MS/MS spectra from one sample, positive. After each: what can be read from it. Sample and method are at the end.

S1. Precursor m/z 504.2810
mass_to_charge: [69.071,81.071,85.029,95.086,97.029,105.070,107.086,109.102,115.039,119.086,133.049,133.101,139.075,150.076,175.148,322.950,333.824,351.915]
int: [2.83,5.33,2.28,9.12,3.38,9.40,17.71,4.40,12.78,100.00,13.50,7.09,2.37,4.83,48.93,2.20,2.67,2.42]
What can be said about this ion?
Likely formula C24H38O10 ([M+NH4]+, ion C24H42NO10+). Class: Fatty Acyls. (p = 0.99). Eluted at 350 s.
Annotated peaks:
81.071: C6H9+
95.086: C7H11+
105.070: C8H9+
107.086: C8H11+
109.102: C8H13+
115.039: C5H7O3+
119.086: C9H11+
133.049: C5H9O4+
133.101: C10H13+
150.076: C5H12NO4+
175.148: C13H19+

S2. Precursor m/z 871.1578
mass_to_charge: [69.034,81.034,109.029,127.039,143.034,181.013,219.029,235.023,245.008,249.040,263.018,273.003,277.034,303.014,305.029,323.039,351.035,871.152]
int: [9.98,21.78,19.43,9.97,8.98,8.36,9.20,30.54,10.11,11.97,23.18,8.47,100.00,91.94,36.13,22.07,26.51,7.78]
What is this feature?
Composition C39H35O23+; not identified further. Class: Tannins. (p = 0.96). Eluted at 354 s.
Annotated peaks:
69.034: C4H5O+
81.034: C5H5O+
109.029: C6H5O2+
143.034: C6H7O4+
181.013: C8H5O5+
219.029: C11H7O5+
235.023: C11H7O6+
249.040: C12H9O6+
263.018: C12H7O7+
277.034: C13H9O7+
305.029: C14H9O8+
323.039: C14H11O9+
351.035: C15H11O10+
871.152: precursor

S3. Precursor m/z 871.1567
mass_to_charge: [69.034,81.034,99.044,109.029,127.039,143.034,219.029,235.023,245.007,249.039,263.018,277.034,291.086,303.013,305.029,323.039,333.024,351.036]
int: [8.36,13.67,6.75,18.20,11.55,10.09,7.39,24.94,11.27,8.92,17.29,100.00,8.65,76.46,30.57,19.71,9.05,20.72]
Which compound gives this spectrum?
Likely formula C39H34O23 ([M+H]+, ion C39H35O23+). Class: Tannins. (p = 0.91). Eluted at 356 s.
Annotated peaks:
69.034: C4H5O+
81.034: C5H5O+
99.044: C5H7O2+
109.029: C6H5O2+
143.034: C6H7O4+
219.029: C11H7O5+
235.023: C11H7O6+
249.039: C12H9O6+
263.018: C12H7O7+
277.034: C13H9O7+
291.086: C15H15O6+
305.029: C14H9O8+
323.039: C14H11O9+
333.024: C15H9O9+
351.036: C15H11O10+

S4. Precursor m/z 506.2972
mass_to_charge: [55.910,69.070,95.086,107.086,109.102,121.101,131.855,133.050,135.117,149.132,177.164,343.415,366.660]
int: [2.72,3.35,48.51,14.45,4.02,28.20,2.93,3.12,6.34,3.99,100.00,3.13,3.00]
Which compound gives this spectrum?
Likely formula C24H40O10 ([M+NH4]+, ion C24H44NO10+). (p = 0.97). Eluted at 367 s.
Annotated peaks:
95.086: C7H11+
107.086: C8H11+
109.102: C8H13+
121.101: C9H13+
135.117: C10H15+
177.164: C13H21+
Possible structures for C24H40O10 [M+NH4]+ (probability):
alpha-Ionol O-[arabinosyl-(1->6)-glucoside], CC1=CCCC(C)(C)C1C=CC(C)OC1OC(COC2OC(CO)C(O)C2O)C(O)C(O)C1O: 0.23
CC1=C(C=CC(C)OC2OC(COC3OCC(O)C(O)C3O)C(O)C(O)C2O)C(C)(C)CCC1 (in silico): 0.12
something else: 0.65

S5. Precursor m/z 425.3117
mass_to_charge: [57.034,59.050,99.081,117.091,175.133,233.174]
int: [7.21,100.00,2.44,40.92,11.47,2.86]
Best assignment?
C21H44O8, seen as [M+H]+. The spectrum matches PPG (7), CC(O)COC(C)COC(C)COC(C)COC(C)COC(C)COC(C)CO (MSI level 2). Eluted at 369 s.
Annotated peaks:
57.034: C3H5O+
59.050: C3H7O+
99.081: C6H11O+
117.091: C6H13O2+
175.133: C9H19O3+

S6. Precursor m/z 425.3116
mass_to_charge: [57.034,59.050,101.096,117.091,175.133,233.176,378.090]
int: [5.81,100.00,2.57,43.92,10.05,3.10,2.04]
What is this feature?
Level 2: PPG (7) | C21H44O8 | [M+H]+ | CC(O)COC(C)COC(C)COC(C)COC(C)COC(C)COC(C)CO A positional isomer or stereoisomer could give the same spectrum. Eluted at 370 s.
Annotated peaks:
57.034: C3H5O+
59.050: C3H7O+
117.091: C6H13O2+
175.133: C9H19O3+

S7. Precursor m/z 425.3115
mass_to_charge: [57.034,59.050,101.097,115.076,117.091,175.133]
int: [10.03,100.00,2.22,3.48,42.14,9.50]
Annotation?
Neutral formula C21H44O8 ([M+H]+); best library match PPG (7), SMILES O(CC(C)OCC(C)O)C(C)COC(C)COC(C)COC(C)COC(C)CO. Eluted at 371 s.
Annotated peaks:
57.034: C3H5O+
59.050: C3H7O+
115.076: C6H11O2+
117.091: C6H13O2+
175.133: C9H19O3+

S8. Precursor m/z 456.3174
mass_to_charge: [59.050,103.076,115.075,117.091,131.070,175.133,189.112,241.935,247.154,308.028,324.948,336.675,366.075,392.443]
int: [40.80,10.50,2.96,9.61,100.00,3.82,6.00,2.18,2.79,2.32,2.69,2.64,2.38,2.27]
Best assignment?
Likely formula C21H42O9 ([M+NH4]+, ion C21H46NO9+). Class: Organooxygen compounds. (p = 0.99). Eluted at 373 s.
Annotated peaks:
59.050: C3H7O+
103.076: C5H11O2+
117.091: C6H13O2+
131.070: C6H11O3+
189.112: C9H17O4+
Possible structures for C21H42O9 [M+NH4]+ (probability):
CC(O)COC(C)COC(C)COC(C)COC(C)COC(C)COC(C)C(=O)O (in silico): 0.15
CC(O)COC(C)COC(C)COC(C)COC(C)COC(C)COCCC(=O)O: 0.05
something else: 0.80

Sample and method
Source: Punica granatum
Instrument: Orbitrap Fusion
Study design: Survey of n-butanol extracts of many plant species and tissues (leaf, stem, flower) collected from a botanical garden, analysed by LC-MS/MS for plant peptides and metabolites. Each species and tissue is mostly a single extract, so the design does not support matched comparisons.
Setting: botanical garden, adult live plants
Material: leaf
Data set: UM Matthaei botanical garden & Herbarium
